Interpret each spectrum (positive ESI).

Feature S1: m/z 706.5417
strong (>30%): 184.0742 [C5H15NO4P+] 706.5374 [C38H77NO8P+ (precursor)]
medium (5-30%): 703.5777 185.0794 87.0438 [C4H7O2+]
weak (<5%): 704.5682 117.0914 124.9999
Assignment: Fragments are those of a phosphatidylcholine. Mass fits PC 30:0, C38H76NO8P, as [M+H]+. tR 715 s.

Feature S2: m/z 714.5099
strong (>30%): 573.4884 [C37H65O4+ loss of C2H8NO4P] 577.5188 [C37H69O4+ loss of C2H4NO4P] 714.5069 [C39H73NO8P+ (precursor)] 184.0741 [C5H15NO4P+] 574.4919
medium (5-30%): 578.5223 306.2813 575.4969
weak (<5%): 308.2973 87.0435
Assignment: The ion is C39H73NO8P+. Likely class: Glycerophospholipids. (p = 1.00). tR 737 s.

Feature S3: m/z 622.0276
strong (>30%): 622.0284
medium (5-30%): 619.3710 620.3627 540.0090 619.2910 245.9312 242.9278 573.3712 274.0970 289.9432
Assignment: Unassigned. tR 721 s.

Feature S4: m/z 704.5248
strong (>30%): 184.0736 [C5H15NO4P+] 704.5272 [C38H75NO8P+ (precursor)]
medium (5-30%): 702.5455 339.2896 [C21H39O3+] 185.0754 561.5291
weak (<5%): 364.2622 279.2646 462.3064 701.4491
Assignment: phosphatidylcholine; PC 30:1; C38H74NO8P; [M+H]+. tR 784 s.

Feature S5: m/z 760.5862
strong (>30%): 184.0739 [C5H15NO4P+]
medium (5-30%): 760.5880 [C42H83NO8P+ (precursor)] 577.5209 [C37H69O4+ loss of C5H14NO4P] 185.0768 125.0001 [C2H6O4P+]
weak (<5%): 757.5578 578.5199 758.5815 184.0298
Assignment: [M+H]+ of PC 34:1, C42H82NO8P (rule-based lipid annotation). tR 673 s.

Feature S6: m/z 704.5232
strong (>30%): 184.0743 [C5H15NO4P+] 704.5248 [C38H75NO8P+ (precursor)]
medium (5-30%): 339.2894 [C21H39O3+] 702.5461 124.9983
weak (<5%): 364.2614 [C18H39NO4P+] 185.0771 561.5229 279.2663
Assignment: PC 30:1, C38H74NO8P, [M+H]+; phosphatidylcholine by its class-specific fragments. tR 782 s.

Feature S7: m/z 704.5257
strong (>30%): 184.0737 [C5H15NO4P+]
medium (5-30%): 704.5219 [C38H75NO8P+ (precursor)] 701.4389 702.4329
weak (<5%): 185.0779 125.0013 561.4921 613.5724 87.0440 565.5628
Assignment: Fragments are those of a phosphatidylcholine. Mass fits PC 30:1, C38H74NO8P, as [M+H]+. tR 772 s.

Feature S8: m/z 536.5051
strong (>30%): 518.4922 [C34H64NO2+ loss of H2O] 262.2530 [C18H32N+] 519.4966
medium (5-30%): 263.2563 280.2627 250.2546 500.4847 [C34H62NO+ loss of 2 H2O] 520.4984
weak (<5%): 282.2770 281.2691
Assignment: Likely formula C34H65NO3 ([M+H]+, ion C34H66NO3+). Likely class: Sphingolipids. (p = 1.00). tR 778 s.

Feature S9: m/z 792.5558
strong (>30%): 184.0736 [C5H15NO4P+] 651.5344 [C43H71O4+ loss of C2H8NO4P] 792.5521 [C45H79NO8P+ (precursor)] 652.5387
medium (5-30%): 789.6176 788.6146 605.5515 [C39H73O4+ loss of C6H6NO4P] 790.6260 185.0745 653.5389
Assignment: The ion is C45H79NO8P+. Likely class: Glycerophospholipids. (p = 0.97). tR 657 s.

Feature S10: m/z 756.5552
strong (>30%): 184.0741 [C5H15NO4P+]
medium (5-30%): 756.5568 [C42H79NO8P+ (precursor)] 185.0777
weak (<5%): 753.5764 125.0015 754.5580 613.5487 611.5404
Assignment: Level 3: PC 34:3 | C42H78NO8P | [M+H]+. tR 655 s.

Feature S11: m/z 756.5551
strong (>30%): 184.0733 [C5H15NO4P+]
medium (5-30%): 756.5549 [C42H79NO8P+ (precursor)] 753.5637
weak (<5%): 124.9996 [C2H6O4P+] 185.0762 612.5400 754.5663
Assignment: [M+H]+ of PC 34:3, C42H78NO8P (rule-based lipid annotation). tR 653 s.

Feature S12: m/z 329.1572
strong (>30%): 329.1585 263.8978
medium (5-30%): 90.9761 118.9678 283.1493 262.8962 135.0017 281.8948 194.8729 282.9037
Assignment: Not annotated. tR 813 s.

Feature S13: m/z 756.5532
strong (>30%): 184.0739 [C5H15NO4P+]
medium (5-30%): 756.5557 [C42H79NO8P+ (precursor)]
weak (<5%): 753.5657 185.0769 752.5663 754.5566 124.9967
Assignment: phosphatidylcholine; PC 34:3; C42H78NO8P; [M+H]+. tR 652 s.

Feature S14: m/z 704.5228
strong (>30%): 184.0743 [C5H15NO4P+] 704.5268 [C38H75NO8P+ (precursor)]
medium (5-30%): 702.5396 339.2910 [C21H39O3+] 313.2726 562.5182 [C36H68NO3+ loss of C2H7O5P] 561.5189 364.2600
weak (<5%): 340.2934 185.0740
Assignment: Lipid: PC 30:1 (C38H74NO8P, [M+H]+). Only the total of carbons and double bonds is known. tR 793 s.

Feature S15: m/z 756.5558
strong (>30%): 184.0742 [C5H15NO4P+]
medium (5-30%): 756.5538 [C42H79NO8P+ (precursor)]
weak (<5%): 185.0767 124.9977 86.0969 754.5544 611.5375 754.5251
Assignment: Lipid: PC 34:3 (C42H78NO8P, [M+H]+). tR 651 s.

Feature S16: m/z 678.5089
strong (>30%): 184.0736 [C5H15NO4P+] 678.5109 [C36H73NO8P+ (precursor)]
medium (5-30%): 185.0772
weak (<5%): 675.4532 675.9617 631.4069 125.0003 676.4562
Assignment: Level 3: PC 28:0 | C36H72NO8P | [M+H]+. tR 759 s.

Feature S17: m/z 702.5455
strong (>30%): 184.0734 [C5H15NO4P+] 339.2916 [C24H37N+•]
medium (5-30%): 702.5423 [C39H77NO7P+ (precursor)] 561.5190 313.2768 [C22H35N+•] 698.9520 364.2658 340.2923 699.5005 699.4290
Assignment: The ion is C39H77NO7P+. Likely class: Glycerophospholipids. (p = 1.00). tR 799 s.

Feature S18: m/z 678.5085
strong (>30%): 184.0731 [C5H15NO4P+] 678.5072 [C36H73NO8P+ (precursor)]
medium (5-30%): 125.0017 185.0797
weak (<5%): 675.4589 86.0966 665.4699 675.5298
Assignment: [M+H]+ of PC 28:0, C36H72NO8P (rule-based lipid annotation). tR 756 s.

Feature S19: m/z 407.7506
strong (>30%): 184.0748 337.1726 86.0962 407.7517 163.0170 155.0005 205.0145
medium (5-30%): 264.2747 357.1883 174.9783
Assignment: No annotation. tR 740 s.

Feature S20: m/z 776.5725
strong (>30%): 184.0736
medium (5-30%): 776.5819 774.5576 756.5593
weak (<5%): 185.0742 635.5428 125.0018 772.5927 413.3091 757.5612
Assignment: Unassigned. tR 671 s.

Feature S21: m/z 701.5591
strong (>30%): 184.0739 [C5H15NO4P+]
medium (5-30%): 701.5612 [C39H78N2O6P+ (precursor)] 125.0002 [C2H6O4P+]
weak (<5%): 185.0760
Assignment: Likely formula C39H77N2O6P ([M+H]+, ion C39H78N2O6P+). Likely class: Sphingolipids. (p = 1.00). tR 692 s.

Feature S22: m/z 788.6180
strong (>30%): 184.0735 [C5H15NO4P+]
medium (5-30%): 786.5992 788.6169 [C44H87NO8P+ (precursor)] 185.0769 605.5523 [C39H73O4+ loss of C5H14NO4P]
weak (<5%): 651.5364 [C43H71O4+ loss of CH16NO4P] 124.9999 [C2H6O4P+] 603.5342 784.5738 785.5880
Assignment: [M+H]+ of PC 36:1, C44H86NO8P (rule-based lipid annotation). tR 681 s.

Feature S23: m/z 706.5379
strong (>30%): 184.0740 [C5H15NO4P+]
medium (5-30%): 706.5391 [C38H77NO8P+ (precursor)] 703.5747 185.0771
weak (<5%): 124.9988 704.5834
Assignment: Level 3: PC 30:0 | C38H76NO8P | [M+H]+. tR 674 s.

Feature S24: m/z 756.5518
strong (>30%): 184.0738 [C5H15NO4P+]
medium (5-30%): 756.5593 [C42H79NO8P+ (precursor)] 185.0769
weak (<5%): 753.5590 125.0003 612.5552 611.5380
Assignment: phosphatidylcholine; PC 34:3; C42H78NO8P; [M+H]+. tR 656 s.

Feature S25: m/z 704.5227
strong (>30%): 184.0738 [C5H15NO4P+]
medium (5-30%): 704.5217 124.9998 [C2H6O4P+] 185.0752
weak (<5%): 339.2865 702.5197 99.0804 340.2939 561.5237
Assignment: PC 30:1, C38H74NO8P, [M+H]+; phosphatidylcholine by its class-specific fragments. tR 775 s.

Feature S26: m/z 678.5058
strong (>30%): 184.0732 [C5H15NO4P+] 678.5066 [C36H73NO8P+ (precursor)]
medium (5-30%): 125.0003 [C2H6O4P+]
weak (<5%): 185.0767 675.5294 675.4588 535.4791 86.0953 631.4080 675.9393
Assignment: Fragments are those of a phosphatidylcholine. Mass fits PC 28:0, C36H72NO8P, as [M+H]+. tR 758 s.

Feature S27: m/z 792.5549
strong (>30%): 184.0742 [C5H15NO4P+] 651.5357 [C43H71O4+ loss of C2H8NO4P] 792.5560 [C45H79NO8P+ (precursor)] 652.5388 788.6149
medium (5-30%): 789.6228 605.5534 185.0757 653.5445 790.6158
Assignment: The ion is C45H79NO8P+. Likely class: Glycerophospholipids. (p = 0.97). tR 656 s.

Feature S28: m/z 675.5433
strong (>30%): 184.0740 [C5H15NO4P+]
medium (5-30%): 675.5449 [C37H76N2O6P+ (precursor)] 185.0794
weak (<5%): 124.9993
Assignment: Lipid SM 32:1;O2 (C37H75N2O6P, [M+H]+); chains and positions are not fixed. (p = 0.96). tR 674 s.

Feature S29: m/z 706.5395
strong (>30%): 184.0735 [C5H15NO4P+] 706.5386 [C38H77NO8P+ (precursor)]
medium (5-30%): 185.0764
weak (<5%): 703.5715 125.0002
Assignment: phosphatidylcholine; PC 30:0; C38H76NO8P; [M+H]+. tR 679 s.

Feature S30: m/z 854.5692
strong (>30%): 184.0737 [C5H15NO4P+] 854.5706
medium (5-30%): 549.4880 [C35H65O4+] 852.5656 185.0761 125.0000 [C2H6O4P+] 851.5519
weak (<5%): 550.4922 305.9774 304.0801
Assignment: Lipid: PC 42:10 (C50H80NO8P, [M+H]+). tR 743 s.

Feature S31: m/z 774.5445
strong (>30%): 385.2719 [C18H42O6P+] 774.5401 [C45H77NO7P+ (precursor)] 184.0744 [C5H15NO4P+] 390.2758 [C20H41NO4P+] 386.2763
medium (5-30%): 771.5186 770.4976 633.5200 391.2766 630.5636 [C44H72NO+ loss of CH5O6P]
Assignment: The ion is C45H77NO7P+. Likely class: Glycerophospholipids. (p = 0.99). tR 815 s.

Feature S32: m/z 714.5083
strong (>30%): 577.5206 [C37H69O4+ loss of C2H4NO4P] 573.4866 [C37H65O4+ loss of C2H8NO4P]
medium (5-30%): 714.5100 [C39H73NO8P+ (precursor)] 574.4908 184.0741 [C5H15NO4P+] 578.5310
weak (<5%): 575.4909 237.2209 [C16H29O+] 239.2413 264.2720
Assignment: The ion is C39H73NO8P+. Likely class: Glycerophospholipids. (p = 1.00). tR 736 s.

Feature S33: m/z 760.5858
strong (>30%): 184.0736 [C5H15NO4P+] 760.5868 [C42H83NO8P+ (precursor)]
medium (5-30%): 577.5178 [C37H69O4+ loss of C5H14NO4P] 758.5722
weak (<5%): 578.5213 757.5435 124.9994 [C2H6O4P+] 185.0779
Assignment: PC 34:1, C42H82NO8P, [M+H]+; phosphatidylcholine by its class-specific fragments. tR 669 s.

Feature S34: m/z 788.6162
strong (>30%): 184.0740 [C5H15NO4P+]
medium (5-30%): 786.6013 788.6159 [C44H87NO8P+ (precursor)] 185.0764
weak (<5%): 605.5486 651.5331 784.5776 785.5831 603.5322 125.0009
Assignment: Level 3: PC 36:1 | C44H86NO8P | [M+H]+. Only the total of carbons and double bonds is known. tR 683 s.

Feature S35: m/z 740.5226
strong (>30%): 599.5038 [C39H67O4+ loss of C2H8NO4P] 740.5237 [C41H75NO8P+ (precursor)] 600.5059
medium (5-30%): 313.2729 [C19H37O3+] 601.5103 603.5334 [C39H71O4+ loss of C2H4NO4P] 737.5012 330.2795 [C22H36NO+] 203.1817
weak (<5%): 737.4537
Assignment: [M+H]+ of PE 36:4, C41H74NO8P (rule-based lipid annotation). tR 791 s.

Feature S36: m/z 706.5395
strong (>30%): 184.0739 [C5H15NO4P+] 706.5399 [C38H77NO8P+ (precursor)]
medium (5-30%): 703.5698 87.0431 185.0789 704.5775
Assignment: Lipid: PC 30:0 (C38H76NO8P, [M+H]+). tR 714 s.

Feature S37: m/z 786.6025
strong (>30%): 184.0742 [C5H15NO4P+]
medium (5-30%): 786.6016 [C44H85NO8P+ (precursor)] 185.0762
weak (<5%): 124.9996 [C2H6O4P+] 783.5762 605.5531 784.5834 782.5664 603.5359 599.5002
Assignment: phosphatidylcholine; PC 36:2; C44H84NO8P; [M+H]+. Only the total of carbons and double bonds is known. tR 675 s.

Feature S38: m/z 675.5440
strong (>30%): 184.0733 [C5H15NO4P+] 675.5444 [C37H76N2O6P+ (precursor)]
medium (5-30%): 124.9983 [C4HN2O3+]
weak (<5%): 185.0794
Assignment: sphingomyelin; SM 32:1;O2; C37H75N2O6P; [M+H]+. tR 673 s.

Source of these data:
Source: Mus musculus
MS platform: maXis
Sample metadata: material: fetal intestine; treatment: saline, Streptococcus
Data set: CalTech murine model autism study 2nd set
